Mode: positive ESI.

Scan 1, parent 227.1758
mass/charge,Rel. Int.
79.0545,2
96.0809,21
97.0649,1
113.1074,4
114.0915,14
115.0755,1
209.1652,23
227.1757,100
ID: Ion formula C12H23N2O2+; adduct and structure open. Observed at 2.5 min.
Peak formulas, by exact mass: 79.0545: C6H7+; 96.0809: C6H10N+; 113.1074: C6H13N2+; 114.0915: C6H12NO+; 115.0755: C6H11O2+; 209.1652: C12H21N2O+ (loss of H2O); 227.1757: C12H23N2O2+ (precursor)

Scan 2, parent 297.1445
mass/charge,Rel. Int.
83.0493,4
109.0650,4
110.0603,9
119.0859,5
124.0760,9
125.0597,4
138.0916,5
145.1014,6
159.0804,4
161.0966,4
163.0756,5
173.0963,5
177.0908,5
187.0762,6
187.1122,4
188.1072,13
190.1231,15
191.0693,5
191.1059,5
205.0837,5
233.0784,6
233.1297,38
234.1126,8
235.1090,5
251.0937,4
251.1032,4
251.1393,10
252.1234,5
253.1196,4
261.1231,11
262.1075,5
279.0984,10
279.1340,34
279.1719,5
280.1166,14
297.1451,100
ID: Ion formula C14H21N2O5+; adduct and structure open. Observed at 2.7 min.
Peak formulas, by exact mass: 83.0493: C5H7O+; 109.0650: C7H9O+; 110.0603: C6H8NO+; 119.0859: C9H11+; 124.0760: C7H10NO+; 125.0597: C7H9O2+; 138.0916: C8H12NO+; 145.1014: C11H13+; 159.0804: C11H11O+; 161.0966: C11H13O+; 163.0756: C10H11O2+; 173.0963: C12H13O+; 177.0908: C11H13O2+; 187.0762: C12H11O2+; 187.1122: C13H15O+; 188.1072: C12H14NO+; 190.1231: C12H16NO+; 233.1297: C13H17N2O2+ (loss of CH2O2 + H2O); 234.1126: C13H16NO3+ (loss of CH5NO2); 251.1032: C12H15N2O4+ (loss of C2H6O); 251.1393: C13H19N2O3+ (loss of CH2O2); 252.1234: C13H18NO4+ (loss of CH3NO); 261.1231: C14H17N2O3+ (loss of 2 H2O); 262.1075: C14H16NO4+ (loss of H2O + NH3); 279.1340: C14H19N2O4+ (loss of H2O); 297.1451: C14H21N2O5+ (precursor)

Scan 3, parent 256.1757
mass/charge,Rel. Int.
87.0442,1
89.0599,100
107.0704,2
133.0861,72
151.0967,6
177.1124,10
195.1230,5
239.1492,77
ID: C10H22O6, seen as [M+NH4]+; assigned to pentaethylene glycol, OCCOCCOCCOCCOCCO. Likely class: Organooxygen compounds. Observed at 2.5 min.
Peak formulas, by exact mass: 89.0599: C4H9O2+ (*CCOCCO); 133.0861: C6H13O3+ (*CCOCCOCCO); 151.0967: C6H15O4+ (*OCCOCCOCCO); 177.1124: C8H17O4+ (*CCOCCOCCOCCO); 195.1230: C8H19O5+ (*OCCOCCOCCOCCO); 239.1492: C10H23O6+ (loss of NH3)
Chance of each structure for C10H22O6 [M+NH4]+: pentaethylene glycol, OCCOCCOCCOCCOCCO (91%); not listed (9%)

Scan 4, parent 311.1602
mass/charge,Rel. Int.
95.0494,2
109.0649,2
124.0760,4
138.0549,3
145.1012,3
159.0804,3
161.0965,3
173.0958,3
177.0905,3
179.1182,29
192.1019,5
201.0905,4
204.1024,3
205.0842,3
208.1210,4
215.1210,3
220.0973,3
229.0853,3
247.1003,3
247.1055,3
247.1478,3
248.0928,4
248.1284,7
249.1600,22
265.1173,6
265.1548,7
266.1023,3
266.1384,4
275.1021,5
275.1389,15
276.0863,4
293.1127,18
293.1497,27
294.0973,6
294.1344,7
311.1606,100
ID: Tentative composition C15H23N2O5+. Observed at 2.7 min.
Peak formulas, by exact mass: 95.0494: C6H7O+; 109.0649: C7H9O+; 124.0760: C7H10NO+; 138.0549: C7H8NO2+; 145.1012: C11H13+; 159.0804: C11H11O+; 161.0965: C11H13O+; 173.0958: C12H13O+; 177.0905: C11H13O2+; 179.1182: C10H15N2O+; 192.1019: C11H14NO2+; 201.0905: C13H13O2+; 204.1024: C12H14NO2+; 208.1210: C11H16N2O2+•; 220.0973: C12H14NO3+ (loss of C3H9NO2); 229.0853: C14H13O3+ (loss of CH10N2O2); 248.0928: C13H14NO4+ (loss of C2H9NO); 248.1284: C14H18NO3+ (loss of CH5NO2); 249.1600: C14H21N2O2+ (loss of CH2O3); 265.1548: C14H21N2O3+ (loss of CH2O2); 266.1023: C13H16NO5+ (loss of C2H7N); 266.1384: C14H20NO4+ (loss of CH3NO); 275.1389: C15H19N2O3+ (loss of 2 H2O); 293.1497: C15H21N2O4+ (loss of H2O); 294.1344: C15H20NO5+ (loss of NH3); 311.1606: C15H23N2O5+ (precursor)

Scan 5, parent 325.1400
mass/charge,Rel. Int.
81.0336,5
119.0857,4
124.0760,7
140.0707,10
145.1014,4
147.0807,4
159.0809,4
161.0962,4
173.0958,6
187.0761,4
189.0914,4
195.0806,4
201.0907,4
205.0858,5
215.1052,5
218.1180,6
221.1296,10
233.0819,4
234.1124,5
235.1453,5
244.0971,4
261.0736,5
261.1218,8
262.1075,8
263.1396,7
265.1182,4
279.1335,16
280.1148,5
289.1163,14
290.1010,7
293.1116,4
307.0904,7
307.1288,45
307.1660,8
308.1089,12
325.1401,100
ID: Ion formula C15H21N2O6+; adduct and structure open. Observed at 2.6 min.
Peak formulas, by exact mass: 81.0336: C5H5O+; 119.0857: C9H11+; 124.0760: C7H10NO+; 140.0707: C7H10NO2+; 145.1014: C11H13+; 147.0807: C10H11O+; 159.0809: C11H11O+; 161.0962: C11H13O+; 173.0958: C12H13O+; 187.0761: C12H11O2+; 189.0914: C12H13O2+; 195.0806: C14H11O+; 201.0907: C13H13O2+; 205.0858: C12H13O3+; 218.1180: C13H16NO2+; 221.1296: C12H17N2O2+; 233.0819: C13H13O4+ (loss of C2H8N2O2); 234.1124: C13H16NO3+ (loss of C2H5NO3); 235.1453: C13H19N2O2+ (loss of C2H2O4); 244.0971: C14H14NO3+ (loss of CH7NO3); 262.1075: C14H16NO4+ (loss of CH5NO2); 263.1396: C14H19N2O3+ (loss of CH2O3); 265.1182: C13H17N2O4+ (loss of C2H4O2); 279.1335: C14H19N2O4+ (loss of CH2O2); 307.1288: C15H19N2O5+ (loss of H2O); 325.1401: C15H21N2O6+ (precursor)

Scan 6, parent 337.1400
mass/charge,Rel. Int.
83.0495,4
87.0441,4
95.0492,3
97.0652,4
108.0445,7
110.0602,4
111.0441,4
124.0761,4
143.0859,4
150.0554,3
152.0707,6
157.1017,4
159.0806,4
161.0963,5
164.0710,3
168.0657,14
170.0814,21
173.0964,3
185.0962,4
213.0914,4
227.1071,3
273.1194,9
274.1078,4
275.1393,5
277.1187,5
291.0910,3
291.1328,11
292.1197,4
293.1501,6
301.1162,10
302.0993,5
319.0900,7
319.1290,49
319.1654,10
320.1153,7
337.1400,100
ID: Ion C16H21N2O6+, likely [M+H]+ of C16H20N2O6; structure open. Observed at 2.6 min.
Peak formulas, by exact mass: 83.0495: C5H7O+; 87.0441: C4H7O2+; 95.0492: C6H7O+; 97.0652: C6H9O+; 108.0445: C6H6NO+; 110.0602: C6H8NO+; 111.0441: C6H7O2+; 124.0761: C7H10NO+; 143.0859: C11H11+; 150.0554: C8H8NO2+; 152.0707: C8H10NO2+; 157.1017: C12H13+; 159.0806: C11H11O+; 161.0963: C11H13O+; 164.0710: C9H10NO2+; 168.0657: C8H10NO3+; 170.0814: C8H12NO3+; 173.0964: C12H13O+; 185.0962: C13H13O+; 213.0914: C14H13O2+; 227.1071: C15H15O2+; 274.1078: C15H16NO4+ (loss of CH5NO2); 275.1393: C15H19N2O3+ (loss of CH2O3); 277.1187: C14H17N2O4+ (loss of C2H4O2); 293.1501: C15H21N2O4+ (loss of CO2); 319.1290: C16H19N2O5+ (loss of H2O); 337.1400: C16H21N2O6+ (precursor)

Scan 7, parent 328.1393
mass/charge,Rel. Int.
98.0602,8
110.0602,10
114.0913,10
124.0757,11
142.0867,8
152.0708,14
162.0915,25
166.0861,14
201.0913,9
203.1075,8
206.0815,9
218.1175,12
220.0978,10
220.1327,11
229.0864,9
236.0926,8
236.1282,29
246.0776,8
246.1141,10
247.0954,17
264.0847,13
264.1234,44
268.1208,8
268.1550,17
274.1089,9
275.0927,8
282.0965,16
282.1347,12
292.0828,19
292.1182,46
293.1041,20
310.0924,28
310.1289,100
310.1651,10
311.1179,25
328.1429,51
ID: Not annotated. Observed at 2.6 min.

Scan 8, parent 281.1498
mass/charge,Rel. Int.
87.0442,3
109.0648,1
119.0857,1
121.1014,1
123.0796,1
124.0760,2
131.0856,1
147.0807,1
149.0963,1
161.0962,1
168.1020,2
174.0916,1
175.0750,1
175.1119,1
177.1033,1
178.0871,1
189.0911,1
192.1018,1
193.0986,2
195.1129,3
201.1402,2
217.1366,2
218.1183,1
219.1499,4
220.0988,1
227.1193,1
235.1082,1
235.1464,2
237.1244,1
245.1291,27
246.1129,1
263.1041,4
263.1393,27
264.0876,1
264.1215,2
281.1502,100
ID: Ion formula C14H21N2O4+; adduct and structure open. Observed at 2.6 min.
Peak formulas, by exact mass: 87.0442: C4H7O2+; 124.0760: C7H10NO+; 147.0807: C10H11O+; 149.0963: C10H13O+; 168.1020: C9H14NO2+; 174.0916: C11H12NO+; 175.0750: C11H11O2+; 177.1033: C10H13N2O+; 189.0911: C12H13O2+ (loss of C2H8N2O2); 192.1018: C11H14NO2+ (loss of C3H7NO2); 195.1129: C10H15N2O2+ (loss of C4H6O2); 219.1499: C13H19N2O+ (loss of CH2O3); 235.1082: C12H15N2O3+ (loss of C2H6O); 245.1291: C14H17N2O2+ (loss of 2 H2O); 263.1393: C14H19N2O3+ (loss of H2O); 281.1502: C14H21N2O4+ (precursor)

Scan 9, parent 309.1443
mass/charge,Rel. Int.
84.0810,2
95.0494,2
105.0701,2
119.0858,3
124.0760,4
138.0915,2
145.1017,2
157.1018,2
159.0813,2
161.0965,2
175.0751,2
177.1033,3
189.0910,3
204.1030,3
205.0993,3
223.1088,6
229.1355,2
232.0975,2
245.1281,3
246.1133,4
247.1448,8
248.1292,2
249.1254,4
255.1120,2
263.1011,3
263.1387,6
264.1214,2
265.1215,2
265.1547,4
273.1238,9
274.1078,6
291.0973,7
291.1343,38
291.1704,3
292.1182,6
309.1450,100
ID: Ion formula C15H21N2O5+; adduct and structure open. Observed at 2.6 min.
Peak formulas, by exact mass: 84.0810: C5H10N+; 95.0494: C6H7O+; 105.0701: C8H9+; 119.0858: C9H11+; 124.0760: C7H10NO+; 138.0915: C8H12NO+; 145.1017: C11H13+; 157.1018: C12H13+; 159.0813: C11H11O+; 161.0965: C11H13O+; 175.0751: C11H11O2+; 177.1033: C10H13N2O+; 189.0910: C12H13O2+; 204.1030: C12H14NO2+; 223.1088: C11H15N2O3+ (loss of C4H6O2); 232.0975: C13H14NO3+ (loss of C2H7NO2); 245.1281: C14H17N2O2+ (loss of CH2O2 + H2O); 246.1133: C14H16NO3+ (loss of CH5NO2); 247.1448: C14H19N2O2+ (loss of CH2O3); 248.1292: C14H18NO3+ (loss of CH3NO2); 263.1387: C14H19N2O3+ (loss of CH2O2); 265.1547: C14H21N2O3+ (loss of CO2); 273.1238: C15H17N2O3+ (loss of 2 H2O); 274.1078: C15H16NO4+ (loss of H2O + NH3); 291.1343: C15H19N2O4+ (loss of H2O); 292.1182: C15H18NO5+ (loss of NH3); 309.1450: C15H21N2O5+ (precursor)

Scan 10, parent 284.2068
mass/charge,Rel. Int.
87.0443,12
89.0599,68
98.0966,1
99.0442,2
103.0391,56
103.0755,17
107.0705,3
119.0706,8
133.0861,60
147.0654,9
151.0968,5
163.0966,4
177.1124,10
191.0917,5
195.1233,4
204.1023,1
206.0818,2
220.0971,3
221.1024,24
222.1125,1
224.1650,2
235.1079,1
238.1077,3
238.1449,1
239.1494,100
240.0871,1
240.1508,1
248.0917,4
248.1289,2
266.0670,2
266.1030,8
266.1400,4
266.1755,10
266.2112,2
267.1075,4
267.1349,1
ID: Ion C12H30NO6+, likely [M+NH4]+ of C12H26O6; structure open. Observed at 2.5 min.
Peak formulas, by exact mass: 87.0443: C4H7O2+; 89.0599: C4H9O2+; 103.0391: C4H7O3+; 103.0755: C5H11O2+; 119.0706: C5H11O3+; 133.0861: C6H13O3+; 147.0654: C6H11O4+; 151.0968: C6H15O4+; 195.1233: C8H19O5+ (loss of C4H11NO); 239.1494: C10H23O6+ (loss of C2H7N)

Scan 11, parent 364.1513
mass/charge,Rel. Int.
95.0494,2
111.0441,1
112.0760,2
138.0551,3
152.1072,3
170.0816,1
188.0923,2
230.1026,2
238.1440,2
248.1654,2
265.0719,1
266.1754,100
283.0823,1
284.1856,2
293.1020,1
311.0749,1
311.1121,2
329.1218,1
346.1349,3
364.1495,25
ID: No annotation. Observed at 2.4 min.

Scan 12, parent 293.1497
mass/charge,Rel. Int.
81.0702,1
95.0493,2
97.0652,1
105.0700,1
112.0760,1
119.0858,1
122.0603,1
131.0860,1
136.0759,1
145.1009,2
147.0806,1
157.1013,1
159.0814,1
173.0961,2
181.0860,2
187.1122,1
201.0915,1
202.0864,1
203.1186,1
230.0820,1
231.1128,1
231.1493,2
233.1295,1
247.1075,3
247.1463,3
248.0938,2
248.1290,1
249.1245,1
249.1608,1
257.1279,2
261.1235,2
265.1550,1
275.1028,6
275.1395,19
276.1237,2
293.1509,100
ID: Ion formula C15H21N2O4+; adduct and structure open. Possibly formed in the source. Observed at 2.7 min.
Peak formulas, by exact mass: 81.0702: C6H9+; 95.0493: C6H7O+; 97.0652: C6H9O+; 105.0700: C8H9+; 112.0760: C6H10NO+; 119.0858: C9H11+; 122.0603: C7H8NO+; 131.0860: C10H11+; 136.0759: C8H10NO+; 145.1009: C11H13+; 147.0806: C10H11O+; 157.1013: C12H13+; 159.0814: C11H11O+; 173.0961: C12H13O+; 181.0860: C10H13O3+; 187.1122: C13H15O+; 201.0915: C13H13O2+ (loss of C2H8N2O2); 202.0864: C12H12NO2+ (loss of C3H9NO2); 203.1186: C12H15N2O+ (loss of C3H6O3); 230.0820: C13H12NO3+ (loss of C2H9NO); 231.1128: C13H15N2O2+ (loss of C2H6O2); 231.1493: C14H19N2O+ (loss of CH2O3); 233.1295: C13H17N2O2+ (loss of C2H4O2); 247.1075: C13H15N2O3+ (loss of C2H6O); 248.1290: C14H18NO3+ (loss of CH3NO); 249.1245: C13H17N2O3+ (loss of C2H4O); 249.1608: C14H21N2O2+ (loss of CO2); 257.1279: C15H17N2O2+ (loss of 2 H2O); 261.1235: C14H17N2O3+ (loss of CH4O); 265.1550: C14H21N2O3+ (loss of CO); 275.1395: C15H19N2O3+ (loss of H2O); 276.1237: C15H18NO4+ (loss of NH3); 293.1509: C15H21N2O4+ (precursor)

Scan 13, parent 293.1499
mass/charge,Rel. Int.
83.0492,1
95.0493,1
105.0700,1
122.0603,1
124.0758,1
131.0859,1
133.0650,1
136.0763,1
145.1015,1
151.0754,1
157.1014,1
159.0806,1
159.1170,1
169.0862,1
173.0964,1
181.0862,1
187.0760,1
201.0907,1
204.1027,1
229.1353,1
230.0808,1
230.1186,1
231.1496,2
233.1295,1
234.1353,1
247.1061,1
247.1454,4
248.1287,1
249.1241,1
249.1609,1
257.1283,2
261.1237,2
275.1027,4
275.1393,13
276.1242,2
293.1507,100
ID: Ion formula C15H21N2O4+; adduct and structure open. Observed at 2.6 min.
Peak formulas, by exact mass: 83.0492: C5H7O+; 95.0493: C6H7O+; 105.0700: C8H9+; 122.0603: C7H8NO+; 124.0758: C7H10NO+; 131.0859: C10H11+; 133.0650: C9H9O+; 136.0763: C8H10NO+; 145.1015: C11H13+; 151.0754: C9H11O2+; 157.1014: C12H13+; 159.0806: C11H11O+; 159.1170: C12H15+; 169.0862: C9H13O3+; 173.0964: C12H13O+; 181.0862: C10H13O3+; 187.0760: C12H11O2+; 201.0907: C13H13O2+ (loss of C2H8N2O2); 204.1027: C12H14NO2+ (loss of C3H7NO2); 230.0808: C13H12NO3+ (loss of C2H9NO); 230.1186: C14H16NO2+ (loss of CH5NO2); 231.1496: C14H19N2O+ (loss of CH2O3); 233.1295: C13H17N2O2+ (loss of C2H4O2); 247.1454: C14H19N2O2+ (loss of CH2O2); 248.1287: C14H18NO3+ (loss of CH3NO); 249.1241: C13H17N2O3+ (loss of C2H4O); 249.1609: C14H21N2O2+ (loss of CO2); 257.1283: C15H17N2O2+ (loss of 2 H2O); 261.1237: C14H17N2O3+ (loss of CH4O); 275.1393: C15H19N2O3+ (loss of H2O); 276.1242: C15H18NO4+ (loss of NH3); 293.1507: C15H21N2O4+ (precursor)

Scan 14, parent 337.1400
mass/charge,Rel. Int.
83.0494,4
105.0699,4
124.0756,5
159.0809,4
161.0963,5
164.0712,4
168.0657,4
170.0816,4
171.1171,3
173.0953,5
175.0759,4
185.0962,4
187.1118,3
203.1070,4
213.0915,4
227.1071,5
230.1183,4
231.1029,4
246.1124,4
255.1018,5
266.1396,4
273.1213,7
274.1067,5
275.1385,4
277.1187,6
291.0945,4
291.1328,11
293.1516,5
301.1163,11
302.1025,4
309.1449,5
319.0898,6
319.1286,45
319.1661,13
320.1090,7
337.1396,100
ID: Ion formula C16H21N2O6+; adduct and structure open. Observed at 2.7 min.
Peak formulas, by exact mass: 83.0494: C5H7O+; 105.0699: C8H9+; 124.0756: C7H10NO+; 159.0809: C11H11O+; 161.0963: C11H13O+; 164.0712: C9H10NO2+; 168.0657: C8H10NO3+; 170.0816: C8H12NO3+; 171.1171: C13H15+; 175.0759: C11H11O2+; 185.0962: C13H13O+; 187.1118: C13H15O+; 203.1070: C13H15O2+; 213.0915: C14H13O2+; 227.1071: C15H15O2+; 230.1183: C14H16NO2+; 246.1124: C14H16NO3+ (loss of C2H5NO3); 266.1396: C14H20NO4+ (loss of C2HNO2); 273.1213: C12H19NO6+•; 275.1385: C15H19N2O3+ (loss of CH2O3); 277.1187: C14H17N2O4+ (loss of C2H4O2); 302.1025: C16H16NO5+ (loss of H2O + NH3); 309.1449: C15H21N2O5+ (loss of CO); 319.1286: C16H19N2O5+ (loss of H2O); 337.1396: C16H21N2O6+ (precursor)

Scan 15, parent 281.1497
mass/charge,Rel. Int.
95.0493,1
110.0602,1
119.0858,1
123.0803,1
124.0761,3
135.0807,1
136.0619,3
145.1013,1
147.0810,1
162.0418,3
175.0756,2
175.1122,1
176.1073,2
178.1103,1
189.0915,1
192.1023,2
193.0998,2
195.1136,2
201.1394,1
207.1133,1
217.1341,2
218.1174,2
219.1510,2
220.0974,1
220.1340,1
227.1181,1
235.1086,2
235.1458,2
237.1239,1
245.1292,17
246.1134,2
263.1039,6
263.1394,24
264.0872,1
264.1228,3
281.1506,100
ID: Ion formula C14H21N2O4+; adduct and structure open. Observed at 2.5 min.
Peak formulas, by exact mass: 95.0493: C6H7O+; 110.0602: C6H8NO+; 119.0858: C9H11+; 123.0803: C8H11O+; 124.0761: C7H10NO+; 135.0807: C9H11O+; 145.1013: C11H13+; 147.0810: C10H11O+; 162.0418: C8H6N2O2+•; 175.0756: C11H11O2+; 175.1122: C12H15O+; 176.1073: C11H14NO+; 189.0915: C12H13O2+ (loss of C2H8N2O2); 192.1023: C11H14NO2+ (loss of C3H7NO2); 195.1136: C10H15N2O2+ (loss of C4H6O2); 201.1394: C13H17N2+ (loss of CH4O4); 207.1133: C11H15N2O2+ (loss of C3H6O2); 217.1341: C13H17N2O+ (loss of CH2O2 + H2O); 218.1174: C13H16NO2+ (loss of CH5NO2); 220.0974: C12H14NO3+ (loss of C2H7NO); 220.1340: C13H18NO2+ (loss of CH3NO2); 227.1181: C14H15N2O+ (loss of 3 H2O); 235.1086: C12H15N2O3+ (loss of C2H6O); 237.1239: C12H17N2O3+ (loss of C2H4O); 245.1292: C14H17N2O2+ (loss of 2 H2O); 246.1134: C14H16NO3+ (loss of H2O + NH3); 263.1394: C14H19N2O3+ (loss of H2O); 264.1228: C14H18NO4+ (loss of NH3); 281.1506: C14H21N2O4+ (precursor)

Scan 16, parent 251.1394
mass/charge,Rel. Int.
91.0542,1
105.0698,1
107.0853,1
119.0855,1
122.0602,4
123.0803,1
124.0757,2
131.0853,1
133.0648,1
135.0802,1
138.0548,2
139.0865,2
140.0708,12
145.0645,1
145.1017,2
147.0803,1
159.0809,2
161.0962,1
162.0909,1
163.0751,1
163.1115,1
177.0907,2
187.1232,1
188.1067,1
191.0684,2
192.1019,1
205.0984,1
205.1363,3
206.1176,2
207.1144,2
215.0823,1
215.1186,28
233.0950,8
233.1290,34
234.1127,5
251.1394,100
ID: Ion formula C13H19N2O3+; adduct and structure open. Observed at 2.7 min.
Peak formulas, by exact mass: 105.0698: C8H9+; 122.0602: C7H8NO+; 124.0757: C7H10NO+; 138.0548: C7H8NO2+; 139.0865: C7H11N2O+; 140.0708: C7H10NO2+; 145.1017: C11H13+; 159.0809: C11H11O+ (loss of C2H8N2O2); 177.0907: C11H13O2+ (loss of C2H6N2O); 188.1067: C12H14NO+ (loss of CH5NO2); 206.1176: C12H16NO2+ (loss of CH3NO); 215.1186: C13H15N2O+ (loss of 2 H2O); 233.1290: C13H17N2O2+ (loss of H2O); 234.1127: C13H16NO3+ (loss of NH3); 251.1394: C13H19N2O3+ (precursor)

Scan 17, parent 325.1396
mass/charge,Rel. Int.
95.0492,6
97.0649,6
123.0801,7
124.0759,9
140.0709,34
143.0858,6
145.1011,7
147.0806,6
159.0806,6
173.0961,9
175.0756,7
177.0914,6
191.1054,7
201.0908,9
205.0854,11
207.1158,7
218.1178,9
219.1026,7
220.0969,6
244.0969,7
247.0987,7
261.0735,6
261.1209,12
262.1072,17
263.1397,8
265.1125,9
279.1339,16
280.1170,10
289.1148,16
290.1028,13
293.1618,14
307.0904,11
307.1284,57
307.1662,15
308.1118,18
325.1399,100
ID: Ion formula C15H21N2O6+; adduct and structure open. Observed at 2.7 min.
Peak formulas, by exact mass: 95.0492: C6H7O+; 97.0649: C6H9O+; 123.0801: C8H11O+; 124.0759: C7H10NO+; 140.0709: C7H10NO2+; 143.0858: C11H11+; 145.1011: C11H13+; 147.0806: C10H11O+; 159.0806: C11H11O+; 173.0961: C12H13O+; 175.0756: C11H11O2+; 177.0914: C11H13O2+; 201.0908: C13H13O2+; 205.0854: C12H13O3+; 218.1178: C13H16NO2+; 219.1026: C13H15O3+; 220.0969: C12H14NO3+; 244.0969: C14H14NO3+ (loss of CH7NO3); 262.1072: C14H16NO4+ (loss of CH5NO2); 263.1397: C14H19N2O3+ (loss of CH2O3); 279.1339: C14H19N2O4+ (loss of CH2O2); 290.1028: C15H16NO5+ (loss of H2O + NH3); 307.1284: C15H19N2O5+ (loss of H2O); 325.1399: C15H21N2O6+ (precursor)

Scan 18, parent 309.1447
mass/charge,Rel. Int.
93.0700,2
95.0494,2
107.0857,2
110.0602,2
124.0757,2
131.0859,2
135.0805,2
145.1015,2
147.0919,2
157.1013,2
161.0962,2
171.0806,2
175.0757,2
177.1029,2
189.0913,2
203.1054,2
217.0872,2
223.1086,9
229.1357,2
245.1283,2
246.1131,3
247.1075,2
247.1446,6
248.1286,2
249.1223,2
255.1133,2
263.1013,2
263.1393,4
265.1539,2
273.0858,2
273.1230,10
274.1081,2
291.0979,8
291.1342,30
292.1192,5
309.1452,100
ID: Ion formula C15H21N2O5+; adduct and structure open. Observed at 2.5 min.
Peak formulas, by exact mass: 93.0700: C7H9+; 95.0494: C6H7O+; 107.0857: C8H11+; 110.0602: C6H8NO+; 124.0757: C7H10NO+; 131.0859: C10H11+; 135.0805: C9H11O+; 145.1015: C11H13+; 147.0919: C9H11N2+; 157.1013: C12H13+; 161.0962: C11H13O+; 171.0806: C12H11O+; 175.0757: C11H11O2+; 177.1029: C10H13N2O+; 189.0913: C12H13O2+; 223.1086: C11H15N2O3+ (loss of C4H6O2); 245.1283: C14H17N2O2+ (loss of CH2O2 + H2O); 246.1131: C14H16NO3+ (loss of CH5NO2); 247.1075: C13H15N2O3+ (loss of C2H6O2); 247.1446: C14H19N2O2+ (loss of CH2O3); 248.1286: C14H18NO3+ (loss of CH3NO2); 255.1133: C15H15N2O2+ (loss of 3 H2O); 263.1393: C14H19N2O3+ (loss of CH2O2); 273.1230: C15H17N2O3+ (loss of 2 H2O); 274.1081: C15H16NO4+ (loss of H2O + NH3); 291.1342: C15H19N2O4+ (loss of H2O); 292.1192: C15H18NO5+ (loss of NH3); 309.1452: C15H21N2O5+ (precursor)

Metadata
Source given for the study: environmental samples
MS platform: Q Exactive
Study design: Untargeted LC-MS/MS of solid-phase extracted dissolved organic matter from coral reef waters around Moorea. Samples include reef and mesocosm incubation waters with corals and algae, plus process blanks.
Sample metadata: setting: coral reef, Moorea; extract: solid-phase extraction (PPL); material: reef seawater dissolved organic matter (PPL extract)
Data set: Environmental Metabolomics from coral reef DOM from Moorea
